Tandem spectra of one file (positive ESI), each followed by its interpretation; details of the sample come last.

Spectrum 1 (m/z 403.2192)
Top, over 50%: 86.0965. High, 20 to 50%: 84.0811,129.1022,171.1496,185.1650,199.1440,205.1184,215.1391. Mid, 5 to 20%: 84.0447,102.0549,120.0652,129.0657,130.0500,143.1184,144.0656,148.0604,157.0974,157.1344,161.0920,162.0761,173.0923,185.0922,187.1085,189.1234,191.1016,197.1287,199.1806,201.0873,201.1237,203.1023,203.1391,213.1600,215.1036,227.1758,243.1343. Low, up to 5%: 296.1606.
Assigned ions: 215.1391 C10H19N2O3+, 199.1440 C10H19N2O2+, 86.0965 C5H12N+. Likely formula C17H30N4O7 ([M+H]+, ion C17H31N4O7+). Observed at 138 s.

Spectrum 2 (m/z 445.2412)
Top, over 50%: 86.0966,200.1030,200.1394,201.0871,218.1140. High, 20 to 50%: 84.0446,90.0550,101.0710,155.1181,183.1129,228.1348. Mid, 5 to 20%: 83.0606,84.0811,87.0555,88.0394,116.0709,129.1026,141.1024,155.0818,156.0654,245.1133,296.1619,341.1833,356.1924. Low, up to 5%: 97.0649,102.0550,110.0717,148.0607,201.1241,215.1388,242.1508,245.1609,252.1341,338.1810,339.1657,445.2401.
Fragment formulas: 200.1394 C9H18N3O2+, 200.1030 C8H14N3O3+. Likely formula C18H32N6O7 ([M+H]+, ion C18H33N6O7+). Likely class: Polypeptides. Observed at 133 s.

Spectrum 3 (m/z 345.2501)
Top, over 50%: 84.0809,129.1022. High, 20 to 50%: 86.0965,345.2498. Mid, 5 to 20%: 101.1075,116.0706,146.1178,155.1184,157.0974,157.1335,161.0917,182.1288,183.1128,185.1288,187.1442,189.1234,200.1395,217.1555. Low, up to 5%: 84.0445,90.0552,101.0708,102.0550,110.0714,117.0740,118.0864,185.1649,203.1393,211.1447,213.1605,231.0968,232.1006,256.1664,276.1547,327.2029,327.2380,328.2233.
Fragment formulas: 129.1022 C6H13N2O+, 86.0965 C5H12N+, 84.0809 C5H10N+. Likely formula C16H32N4O4 ([M+H]+, ion C16H33N4O4+). Observed at 135 s.

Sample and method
Study organism: Coral
Acquired on: Q Exactive
Data set: Coral Organelles
